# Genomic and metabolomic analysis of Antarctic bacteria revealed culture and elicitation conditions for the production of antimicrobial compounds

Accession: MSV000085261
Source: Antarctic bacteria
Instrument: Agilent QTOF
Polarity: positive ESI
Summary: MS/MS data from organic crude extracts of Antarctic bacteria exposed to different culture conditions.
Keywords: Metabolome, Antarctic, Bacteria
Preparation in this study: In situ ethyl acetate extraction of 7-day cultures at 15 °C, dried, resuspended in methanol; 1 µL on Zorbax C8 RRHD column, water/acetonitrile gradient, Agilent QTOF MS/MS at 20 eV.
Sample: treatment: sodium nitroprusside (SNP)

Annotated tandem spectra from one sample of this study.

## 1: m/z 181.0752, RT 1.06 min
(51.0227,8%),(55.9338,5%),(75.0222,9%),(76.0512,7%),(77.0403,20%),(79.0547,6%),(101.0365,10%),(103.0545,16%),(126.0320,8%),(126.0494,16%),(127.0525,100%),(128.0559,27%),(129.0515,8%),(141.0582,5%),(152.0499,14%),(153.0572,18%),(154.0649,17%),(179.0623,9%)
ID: The ion is C12H9N2+.
Peak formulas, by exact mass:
- m/z 51.0227 C4H3+
- m/z 103.0545 C8H7+ (C4H2N2 lost)
- m/z 127.0525 C10H7+ (C2H2N2 lost)
- m/z 152.0499 C11H6N+ (CH3N lost)
- m/z 154.0649 C11H8N+ (HCN lost)

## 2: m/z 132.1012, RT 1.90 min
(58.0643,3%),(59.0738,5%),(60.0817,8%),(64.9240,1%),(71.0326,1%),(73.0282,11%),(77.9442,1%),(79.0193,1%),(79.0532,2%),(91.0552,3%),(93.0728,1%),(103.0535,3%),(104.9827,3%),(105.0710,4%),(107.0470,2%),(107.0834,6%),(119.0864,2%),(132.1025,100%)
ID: The ion is C6H14NO2+.
Peak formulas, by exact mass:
- m/z 58.0643 C3H8N+ (C3H6O2 lost)
- m/z 60.0817 C3H10N+ (C3H4O2 lost)
- m/z 73.0282 C3H5O2+ (C3H9N lost)
- m/z 79.0532 C6H7+ (2 H2O + NH3 lost)
- m/z 132.1025 C6H14NO2+ (precursor)
Chance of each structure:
- (2-hydroxy-3-oxopropyl)-trimethylazanium, C[N+](C)(C)CC(O)C=O as [M]+, p=0.09
- Beta-alanine betaine, C[N+](C)(C)CCC(=O)[O-] as [M+H]+, p=0.07
- none of these, p=0.84

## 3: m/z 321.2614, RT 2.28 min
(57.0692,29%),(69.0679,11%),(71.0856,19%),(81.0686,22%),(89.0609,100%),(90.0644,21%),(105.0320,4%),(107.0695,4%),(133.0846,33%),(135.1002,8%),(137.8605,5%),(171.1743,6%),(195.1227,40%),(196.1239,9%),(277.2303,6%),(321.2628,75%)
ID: Likely formula C17H36O5 ([M+H]+, ion C17H37O5+).
Peak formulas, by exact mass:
- m/z 57.0692 C4H9+
- m/z 71.0856 C5H11+
- m/z 81.0686 C6H9+
- m/z 107.0695 C4H11O3+
- m/z 135.1002 C6H15O3+
- m/z 171.1743 C11H23O+
- m/z 195.1227 C8H19O5+
- m/z 321.2628 C17H37O5+ (precursor)
Chance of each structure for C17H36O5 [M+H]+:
- 2-[2-[2-(2-nonoxyethoxy)ethoxy]ethoxy]ethanol, CCCCCCCCCOCCOCCOCCOCCO, p=0.30
- 2-[2-[2-[2-(7-methyloctoxy)ethoxy]ethoxy]ethoxy]ethanol, CC(C)CCCCCCOCCOCCOCCOCCO, p=0.04
- none of these, p=0.66

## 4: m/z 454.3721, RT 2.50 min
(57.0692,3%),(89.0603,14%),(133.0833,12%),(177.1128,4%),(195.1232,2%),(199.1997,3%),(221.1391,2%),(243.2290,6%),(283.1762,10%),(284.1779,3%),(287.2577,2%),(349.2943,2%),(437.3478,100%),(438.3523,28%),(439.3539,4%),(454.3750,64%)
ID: Likely formula C23H48O7 ([M+NH4]+, ion C23H52NO7+).
Peak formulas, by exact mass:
- m/z 89.0603 C4H9O2+
- m/z 177.1128 C8H17O4+
- m/z 243.2290 C15H31O2+
- m/z 283.1762 C12H27O7+
- m/z 437.3478 C23H49O7+ (NH3 lost)
- m/z 454.3750 C23H52NO7+ (precursor)
Chance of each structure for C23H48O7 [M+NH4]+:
- CCCCCCCCCCCOCCOCCOCCOCCOCCOCCO, p=0.50
- none of these, p=0.50

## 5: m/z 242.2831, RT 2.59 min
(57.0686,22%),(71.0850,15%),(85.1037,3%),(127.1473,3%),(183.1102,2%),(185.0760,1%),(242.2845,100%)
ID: The ion is C16H36N+.
Peak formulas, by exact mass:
- m/z 57.0686 C4H9+
- m/z 71.0850 C5H11+
- m/z 127.1473 C9H19+
- m/z 242.2845 C16H36N+ (precursor)

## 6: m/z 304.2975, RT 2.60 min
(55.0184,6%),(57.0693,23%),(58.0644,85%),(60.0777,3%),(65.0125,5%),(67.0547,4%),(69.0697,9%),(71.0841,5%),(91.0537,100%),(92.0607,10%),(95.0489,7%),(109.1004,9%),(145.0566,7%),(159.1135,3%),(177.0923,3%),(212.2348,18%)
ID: [M]+ of C21H38N: Benzododecinium, CCCCCCCCCCCC[N+](C)(C)Cc1ccccc1, or an isomer much like it.
Peak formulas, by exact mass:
- m/z 57.0693 C4H9+
- m/z 58.0644 C3H8N+
- m/z 67.0547 C5H7+
- m/z 69.0697 C5H9+
- m/z 71.0841 C5H11+
- m/z 91.0537 C7H7+
- m/z 109.1004 C8H13+
- m/z 212.2348 C14H30N+ (C7H8 lost)
Chance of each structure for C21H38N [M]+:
- Benzododecinium, CCCCCCCCCCCC[N+](C)(C)Cc1ccccc1, p=0.92
- none of these, p=0.08

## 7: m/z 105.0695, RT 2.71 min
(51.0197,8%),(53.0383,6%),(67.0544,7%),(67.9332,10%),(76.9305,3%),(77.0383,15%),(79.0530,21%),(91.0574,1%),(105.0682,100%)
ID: The ion is C8H9+.
Peak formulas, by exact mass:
- m/z 53.0383 C4H5+ (C4H4 lost)
- m/z 67.0544 C5H7+ (C3H2 lost)
- m/z 77.0383 C6H5+ (C2H4 lost)
- m/z 79.0530 C6H7+ (C2H2 lost)
- m/z 105.0682 C8H9+ (precursor)
Chance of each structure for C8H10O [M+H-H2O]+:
- 1-Phenylethanol, CC(O)c1ccccc1, p=0.11
- 2-Methylbenzyl alcohol, Cc1ccccc1CO, p=0.06
- 3-methylbenzyl alcohol, Cc1cccc(CO)c1, p=0.04
- 2-Phenylethanol, OCCc1ccccc1, p=0.03
- 4-Methylbenzyl alcohol, Cc1ccc(CO)cc1, p=0.03
- none of these, p=0.73

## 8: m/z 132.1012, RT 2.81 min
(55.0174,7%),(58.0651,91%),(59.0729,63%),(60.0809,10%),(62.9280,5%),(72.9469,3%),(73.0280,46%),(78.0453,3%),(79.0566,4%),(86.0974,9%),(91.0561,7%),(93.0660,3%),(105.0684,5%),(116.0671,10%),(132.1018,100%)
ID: The ion is C6H14NO2+. Class: Organonitrogen compounds.
Peak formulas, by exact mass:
- m/z 55.0174 C3H3O+ (C3H11NO lost)
- m/z 58.0651 C3H8N+ (C3H6O2 lost)
- m/z 60.0809 C3H10N+ (C3H4O2 lost)
- m/z 73.0280 C3H5O2+ (C3H9N lost)
- m/z 86.0974 C5H12N+ (CH2O2 lost)
- m/z 132.1018 C6H14NO2+ (precursor)
Chance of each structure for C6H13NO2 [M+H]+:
- Beta-alanine betaine, C[N+](C)(C)CCC(=O)[O-], p=0.44
- none of these, p=0.56

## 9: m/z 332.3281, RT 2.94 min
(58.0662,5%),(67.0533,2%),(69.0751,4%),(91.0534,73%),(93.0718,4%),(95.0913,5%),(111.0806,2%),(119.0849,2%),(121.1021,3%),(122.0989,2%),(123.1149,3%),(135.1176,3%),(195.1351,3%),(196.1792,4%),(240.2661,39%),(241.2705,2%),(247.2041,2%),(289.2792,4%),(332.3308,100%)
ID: [M]+ of C23H42N: Benzyl-dimethyl-tetradecylammonium, CCCCCCCCCCCCCC[N+](C)(C)Cc1ccccc1, or an isomer much like it.
Peak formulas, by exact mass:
- m/z 58.0662 C3H8N+
- m/z 91.0534 C7H7+
- m/z 121.1021 C9H13+
- m/z 123.1149 C9H15+
- m/z 135.1176 C10H15+
- m/z 240.2661 C16H34N+ (C7H8 lost)
- m/z 332.3308 C23H42N+ (precursor)
Chance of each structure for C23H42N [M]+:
- Benzyl-dimethyl-tetradecylammonium, CCCCCCCCCCCCCC[N+](C)(C)Cc1ccccc1, p=0.92
- none of these, p=0.08

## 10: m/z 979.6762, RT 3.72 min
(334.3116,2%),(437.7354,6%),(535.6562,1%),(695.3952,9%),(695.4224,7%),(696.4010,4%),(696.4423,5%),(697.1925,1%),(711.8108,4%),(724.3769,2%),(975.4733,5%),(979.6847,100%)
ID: No annotation.

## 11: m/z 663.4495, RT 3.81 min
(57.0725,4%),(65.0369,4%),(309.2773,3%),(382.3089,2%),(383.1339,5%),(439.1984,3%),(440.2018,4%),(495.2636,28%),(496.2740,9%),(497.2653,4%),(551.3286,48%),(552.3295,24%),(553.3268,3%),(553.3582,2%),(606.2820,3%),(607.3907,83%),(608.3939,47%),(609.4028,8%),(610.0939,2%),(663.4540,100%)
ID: Putatively Tris(2,4-di-tert-butylphenyl)phosphate (C42H63O4P, [M+H]+): CC(C)(C)c1ccc(OP(=O)(Oc2ccc(C(C)(C)C)cc2C(C)(C)C)Oc2ccc(C(C)(C)C)cc2C(C)(C)C)c(C(C)(C)C)c1 Stereochemistry is not determined.
Peak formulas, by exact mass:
- m/z 495.2636 C30H40O4P+
- m/z 551.3286 C34H48O4P+
- m/z 607.3907 C38H56O4P+ (C4H8 lost)
- m/z 609.4028 C38H58O4P+ (C4H6 lost)
- m/z 663.4540 C42H64O4P+ (precursor)
